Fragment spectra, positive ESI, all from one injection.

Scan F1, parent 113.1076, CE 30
58.066 100 C3H8N+
69.071 25 C5H9+
71.086 3
72.081 13 C4H10N+
79.055 33
85.077 15 C4H9N2+
96.081 23 C6H10N+
97.066 12
113.108 76 precursor
What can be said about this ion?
Likely formula C6H12N2 ([M+H]+, ion C6H13N2+). Confidence 0.73. RT = 11.7 min

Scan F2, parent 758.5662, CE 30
60.082 8 C3H10N+
71.074 3
86.097 43 C5H12N+
125.000 22 C2H6O4P+
184.073 100 C5H15NO4P+
Best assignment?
Lipid: PC 34:2 (C42H80NO8P, [M+H]+). RT = 11.6 min

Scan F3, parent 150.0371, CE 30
65.039 1 C5H5+
109.011 10 C6H5S+
150.037 100 precursor
Best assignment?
Composition C8H8NS+; not identified further. Class: Benzothiazoles. Confidence 1.00. RT = 11.8 min

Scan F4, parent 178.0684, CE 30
96.045 2
135.181 2
136.022 10 C7H6NS+
149.029 2
163.045 25 C9H9NS+•
165.060 3
178.069 100 precursor
Which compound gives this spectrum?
Likely formula C10H11NS ([M+H]+, ion C10H12NS+). Confidence 0.95. RT = 11.7 min.
Structure candidates for C10H11NS [M+H]+, most likely first: 2-propan-2-yl-1,3-benzothiazole, CC(C)c1nc2ccccc2s1 0.07; 2-propan-2-ylthieno[2,3-b]pyridine, CC(C)c1cc2cccnc2s1 0.04; other 0.89

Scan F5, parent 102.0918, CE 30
58.066 40 C3H8N+
59.074 3
72.082 16 C4H10N+
74.061 15 C3H8NO+
74.097 100 C4H12N+
102.092 62 precursor
Best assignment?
Composition C5H12NO+; not identified further. Confidence 0.94. RT = 11.7 min

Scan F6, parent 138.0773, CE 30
62.063 4
67.030 10 C3H3N2+
69.045 18 C3H5N2+
70.041 38
94.041 100 C4H4N3+
111.006 4
121.051 81 C5H5N4+
138.077 10 precursor
What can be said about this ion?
Likely formula C5H7N5 ([M+H]+, ion C5H8N5+). Confidence 0.73. RT = 11.8 min

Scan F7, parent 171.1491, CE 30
55.055 21 C4H7+
65.921 14
72.045 100 C3H6NO+
89.072 41 C3H9N2O+
165.055 19
165.066 25
165.112 18
171.149 23 precursor
Annotation?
Likely formula C9H18N2O ([M+H]+, ion C9H19N2O+). Confidence 0.96. RT = 11.8 min.
Structure candidates for C9H18N2O [M+H]+, most likely first: 3-Cyclohexyl-1,1-dimethylurea, CN(C)C(=O)NC1CCCCC1 0.21; N,N,4,4,6-pentamethyl-5,6-dihydro-1,3-oxazin-2-amine, CC1CC(C)(C)N=C(N(C)C)O1 0.03; other 0.76

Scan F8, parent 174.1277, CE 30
57.071 4
106.065 3
117.058 2
118.066 12 C8H8N+
130.065 3
131.073 3
132.081 47 C9H10N+
144.081 9 C10H10N+
145.089 8 C10H11N+•
158.096 6 C11H12N+
159.105 12 C11H13N+•
174.128 100 precursor
What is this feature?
Neutral formula C12H15N ([M+H]+); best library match 2,2,4-Trimethyl-1,2-dihydroquinoline, SMILES CC1=CC(C)(C)Nc2ccccc21. Compound class: Organoheterocyclic compounds / Quinolines and derivatives. RT = 11.9 min

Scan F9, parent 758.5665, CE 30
60.082 8 C3H10N+
71.074 3
86.097 46 C5H12N+
125.000 23 C2H6O4P+
184.074 100 C5H15NO4P+
Annotation?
[M+H]+ of PC 34:2, C42H80NO8P (rule-based lipid annotation). RT = 11.9 min

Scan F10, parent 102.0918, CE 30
58.066 32 C3H8N+
59.074 6
60.045 4
72.082 16 C4H10N+
74.061 14 C3H8NO+
74.097 100 C4H12N+
102.092 42 precursor
Which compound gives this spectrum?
Composition C5H12NO+; not identified further. Confidence 0.94. RT = 11.8 min

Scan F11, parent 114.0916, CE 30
58.066 2
67.055 1 C5H7+
68.050 1 C4H6N+
69.071 7 C5H9+
72.082 2 C4H10N+
79.055 10 C6H7+
85.076 1
96.081 7 C6H10N+
97.065 2 C6H9O+
98.942 1
106.093 1
114.092 100 precursor
Which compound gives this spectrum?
[M+H]+, C6H11NO, O=C1CCCCCN1, Caprolactam [level 2] The spectrum does not separate it from Cyclohexanone oxime (ON=C1CCCCC1). Compound class: Lactams. RT = 11.8 min

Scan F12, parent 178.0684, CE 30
73.027 2
96.045 2
136.022 11 C7H6NS+
149.028 2
163.045 20 C9H9NS+•
165.050 4
178.069 100 precursor
What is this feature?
Likely formula C10H11NS ([M+H]+, ion C10H12NS+). Confidence 0.94. RT = 11.6 min.
Structure candidates for C10H11NS [M+H]+, most likely first: 2-propan-2-yl-1,3-benzothiazole, CC(C)c1nc2ccccc2s1 0.07; 2-propan-2-ylthieno[2,3-b]pyridine, CC(C)c1cc2cccnc2s1 0.04; other 0.89

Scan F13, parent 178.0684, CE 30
62.002 2 C4N+
63.045 2
117.932 2
132.877 2
136.022 9 C7H6NS+
162.037 3 C9H8NS+
163.045 25 C9H9NS+•
165.060 4
178.069 100 precursor
Which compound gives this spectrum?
Likely formula C10H11NS ([M+H]+, ion C10H12NS+). Confidence 0.94. RT = 11.8 min.
Structure candidates for C10H11NS [M+H]+, most likely first: 2-propan-2-yl-1,3-benzothiazole, CC(C)c1nc2ccccc2s1 0.07; 2-propan-2-ylthieno[2,3-b]pyridine, CC(C)c1cc2cccnc2s1 0.04; other 0.89

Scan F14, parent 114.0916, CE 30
58.066 4
68.050 1 C4H6N+
69.071 6 C5H9+
72.082 3 C4H10N+
79.055 13 C6H7+
96.081 8 C6H10N+
97.065 1 C6H9O+
114.092 100 precursor
What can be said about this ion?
Level 2: Caprolactam | C6H11NO | [M+H]+ | O=C1CCCCCN1 The spectrum does not separate it from Cyclohexanone oxime (ON=C1CCCCC1). (Organoheterocyclic compounds / Lactams). RT = 11.9 min

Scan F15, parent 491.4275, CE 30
57.071 19 C4H9+
67.055 30 C5H7+
69.071 39 C5H9+
81.071 68 C6H9+
83.086 28 C6H11+
93.071 22 C7H9+
95.086 70 C7H11+
97.102 25 C7H13+
107.086 23 C8H11+
109.102 45 C8H13+
121.102 24 C9H13+
123.117 26 C9H15+
135.117 16 C10H15+
491.428 100 precursor
Best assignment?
Formula only (level 4): ion C32H59OS+; adduct uncertain. RT = 11.6 min

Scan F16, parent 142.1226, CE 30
55.055 11 C4H7+
60.045 100 C2H6NO+
69.028 11
69.894 12
83.086 59 C6H11+
142.123 82 precursor
Which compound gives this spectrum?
Likely formula C8H15NO ([M+H]+, ion C8H16NO+). Confidence 0.90. RT = 11.8 min.
Structure candidates for C8H15NO [M+H]+, most likely first: N-Cyclohexylacetamide, CC(=O)NC1CCCCC1 0.47; other 0.53

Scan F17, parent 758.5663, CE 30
60.082 8 C3H10N+
86.097 44 C5H12N+
125.000 21 C2H6O4P+
184.073 100 C5H15NO4P+
Identity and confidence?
Level 3: PC 34:2 | C42H80NO8P | [M+H]+. RT = 11.7 min

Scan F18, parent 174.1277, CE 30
57.071 2
106.065 2
117.058 1
118.066 12 C8H8N+
130.065 1
131.073 2
132.081 40 C9H10N+
144.081 7 C10H10N+
145.089 9 C10H11N+•
146.097 3
158.097 5 C11H12N+
159.105 13 C11H13N+•
174.128 100 precursor
Which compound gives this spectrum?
Neutral formula C12H15N ([M+H]+); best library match 2,2,4-Trimethyl-1,2-dihydroquinoline, SMILES c1ccc2c(c1)C(C)=CC(C)(C)N2. Compound class: Organoheterocyclic compounds > Quinolines and derivatives. RT = 11.6 min

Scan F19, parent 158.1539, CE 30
69.962 14
102.092 33 C5H12NO+
116.038 16
158.153 100 precursor
Identity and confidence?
Composition C9H20NO+; not identified further. Confidence 0.97. RT = 11.7 min

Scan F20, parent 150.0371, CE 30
65.039 1 C5H5+
109.011 12 C6H5S+
121.029 1
141.914 1
150.037 100 precursor
Annotation?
Composition C8H8NS+; not identified further. Class: Benzothiazoles. Confidence 1.00. RT = 11.6 min

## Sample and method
MS platform: Thermo Q Exactive Orbitrap
This injection: run type: pooled QC; method: positive mode, reversed phase; chromatography: Reversed phase; Acquity UPLC HSS T3 (150 x 2.1mm,1.8um); material: Cultured cells
Dataset: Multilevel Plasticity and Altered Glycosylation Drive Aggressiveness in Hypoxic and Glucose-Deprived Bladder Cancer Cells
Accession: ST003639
